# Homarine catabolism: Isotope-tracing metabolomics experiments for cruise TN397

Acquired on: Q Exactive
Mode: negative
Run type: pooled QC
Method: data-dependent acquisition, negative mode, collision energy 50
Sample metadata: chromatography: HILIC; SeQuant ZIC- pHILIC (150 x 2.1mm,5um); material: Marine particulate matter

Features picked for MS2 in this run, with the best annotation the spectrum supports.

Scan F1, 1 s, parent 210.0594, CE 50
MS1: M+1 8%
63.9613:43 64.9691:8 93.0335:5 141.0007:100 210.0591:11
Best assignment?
Likely formula C10H13NO2S ([M-H]-, ion C10H12NO2S-). Likely class: Benzene and substituted derivatives. Confidence 0.98.
Peak assignments: 210.0591 precursor; 141.0007 C6H5O2S- loss of C4H7N; 93.0335 C6H5O-; 64.9691 HO2S-
Structure candidates for C10H13NO2S [M-H]-, most likely first: N-(2-methylprop-2-enyl)benzenesulfonamide, C=C(C)CNS(=O)(=O)c1ccccc1 38%; N-butylidenebenzenesulfonamide, CCCC=NS(=O)(=O)c1ccccc1 8%; N-(2-methylcyclopropyl)benzenesulfonamide, CC1CC1NS(=O)(=O)c1ccccc1 4%; other 50%

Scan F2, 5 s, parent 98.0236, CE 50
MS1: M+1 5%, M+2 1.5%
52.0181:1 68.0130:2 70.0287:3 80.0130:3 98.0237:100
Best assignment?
Ion formula C4H4NO2-; adduct and structure open. Confidence 1.00.
Peak assignments: 98.0237 precursor; 80.0130 C4H2NO- loss of H2O; 70.0287 C3H4NO- loss of CO; 68.0130 C3H2NO- loss of CH2O; 52.0181 C3H2N- loss of CH2O2

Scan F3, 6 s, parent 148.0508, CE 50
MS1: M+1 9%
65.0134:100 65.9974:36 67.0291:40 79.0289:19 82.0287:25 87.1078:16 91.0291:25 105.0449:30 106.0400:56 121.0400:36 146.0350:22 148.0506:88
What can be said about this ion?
Likely formula C7H7N3O ([M-H]-, ion C7H6N3O-). Confidence 0.96.
Peak assignments: 148.0506 precursor; 121.0400 C6H5N2O- loss of HCN; 106.0400 C5H4N3- loss of C2H2O; 105.0449 C6H5N2- loss of HNCO; 91.0291 C5H3N2- loss of C2H3NO; 82.0287 C4H4NO- loss of C3H2N2; 79.0289 C4H3N2- loss of C3H3NO; 67.0291 C3H3N2- loss of C4H3NO; 65.9974 C3NO- loss of C4H6N2; 65.0134 C3HN2- loss of C4H5NO
Structure candidates for C7H7N3O [M-H]-, most likely first: 4-amino-6-methyl-2-oxo-1H-pyridine-3-carbonitrile, Cc1cc(N)c(C#N)c(=O)[nH]1 12%; other 88%

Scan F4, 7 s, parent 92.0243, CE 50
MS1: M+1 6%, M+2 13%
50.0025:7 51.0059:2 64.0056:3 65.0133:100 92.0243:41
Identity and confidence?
Likely formula C4H3N3 ([M-H]-, ion C4H2N3-). Confidence 0.96.
Peak assignments: 92.0243 precursor; 65.0133 C3HN2- loss of HCN; 50.0025 C3N- loss of CH2N2

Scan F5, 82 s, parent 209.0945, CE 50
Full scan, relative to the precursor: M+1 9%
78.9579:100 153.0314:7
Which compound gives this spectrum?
Likely formula C8H19O4P ([M-H]-, ion C8H18O4P-). Likely class: Organic phosphoric acids and derivatives. Confidence 0.97.
Peak assignments: 153.0314 C4H10O4P- loss of C4H8; 78.9579 O3P-
Structure candidates for C8H19O4P [M-H]-, most likely first: Di-n-butyl phosphate, CCCCOP(=O)(O)OCCCC 36%; bis(2-methylpropyl) hydrogen phosphate, CC(C)COP(=O)(O)OCC(C)C 5%; ditert-butyl hydrogen phosphate, CC(C)(C)OP(=O)(O)OC(C)(C)C 4%; other 55%

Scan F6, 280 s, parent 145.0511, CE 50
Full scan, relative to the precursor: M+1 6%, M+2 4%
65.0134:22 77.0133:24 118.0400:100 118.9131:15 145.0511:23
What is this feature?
Likely formula C7H6N4 ([M-H]-, ion C7H5N4-). Confidence 0.98.
Peak assignments: 145.0511 precursor; 118.0400 C6H4N3- loss of HCN; 77.0133 C4HN2- loss of C3H4N2; 65.0134 C3HN2- loss of C4H4N2

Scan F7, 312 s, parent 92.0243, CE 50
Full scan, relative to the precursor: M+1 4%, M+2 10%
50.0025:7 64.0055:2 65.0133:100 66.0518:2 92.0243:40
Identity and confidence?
Likely formula C4H3N3 ([M-H]-, ion C4H2N3-). Confidence 0.98.
Peak assignments: 92.0243 precursor; 65.0133 C3HN2- loss of HCN; 50.0025 C3N- loss of CH2N2

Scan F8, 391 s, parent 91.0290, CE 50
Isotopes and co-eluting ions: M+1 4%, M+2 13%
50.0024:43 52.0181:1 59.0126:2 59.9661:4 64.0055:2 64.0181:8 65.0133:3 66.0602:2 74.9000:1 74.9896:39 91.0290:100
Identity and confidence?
Likely formula C5H4N2 ([M-H]-, ion C5H3N2-). Confidence 0.96.
Peak assignments: 91.0290 precursor; 65.0133 C3HN2- loss of C2H2; 64.0181 C4H2N- loss of HCN; 50.0024 C3N- loss of C2H3N
Structure candidates for C5H4N2 [M-H]-, most likely first: Pyrrole-2-carbonitrile, N#Cc1ccc[nH]1 18%; 1H-pyrrole-3-carbonitrile, N#Cc1cc[nH]c1 6%; pent-2-enedinitrile, N#CC=CCC#N 3%; other 73%

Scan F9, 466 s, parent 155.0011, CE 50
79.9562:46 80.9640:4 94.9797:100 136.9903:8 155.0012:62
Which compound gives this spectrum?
Ion formula C3H7O5S-; adduct and structure open. Confidence 1.00.
Peak assignments: 155.0012 precursor; 136.9903 C3H5O4S- loss of H2O; 94.9797 CH3O3S- loss of C2H4O2

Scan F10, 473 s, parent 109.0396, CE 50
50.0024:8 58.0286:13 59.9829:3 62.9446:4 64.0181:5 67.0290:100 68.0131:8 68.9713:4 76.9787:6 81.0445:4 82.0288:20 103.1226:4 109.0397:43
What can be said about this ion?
Likely formula C5H6N2O ([M-H]-, ion C5H5N2O-). Confidence 0.98.
Peak assignments: 109.0397 precursor; 82.0288 C4H4NO- loss of HCN; 81.0445 C4H5N2- loss of CO; 68.0131 C3H2NO- loss of C2H3N; 67.0290 C3H3N2- loss of C2H2O; 64.0181 C4H2N- loss of CH3NO; 50.0024 C3N- loss of C2H5NO
Structure candidates for C5H6N2O [M-H]-, most likely first: N-[(Z)-2-cyanoethenyl]acetamide, CC(=O)NC=CC#N 30%; N-(1-cyanoethenyl)acetamide, C=C(C#N)NC(C)=O 12%; 1-Acetylimidazole, CC(=O)n1ccnc1 4%; other 54%

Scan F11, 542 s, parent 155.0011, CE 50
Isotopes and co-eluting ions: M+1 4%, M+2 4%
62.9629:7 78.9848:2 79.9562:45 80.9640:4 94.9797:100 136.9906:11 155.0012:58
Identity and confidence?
Ion formula C3H7O5S-; adduct and structure open. Likely class: Organic sulfonic acids and derivatives. Confidence 1.00.
Peak assignments: 155.0012 precursor; 136.9906 C3H5O4S- loss of H2O; 94.9797 CH3O3S- loss of C2H4O2

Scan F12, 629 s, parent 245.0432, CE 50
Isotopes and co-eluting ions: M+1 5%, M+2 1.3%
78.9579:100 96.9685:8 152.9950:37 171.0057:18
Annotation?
Ion formula C6H14O8P-; adduct and structure open. Confidence 1.00.
Peak assignments: 171.0057 C3H8O6P- loss of C3H6O2; 152.9950 C3H6O5P- loss of C3H8O3; 96.9685 H2O4P-; 78.9579 O3P-
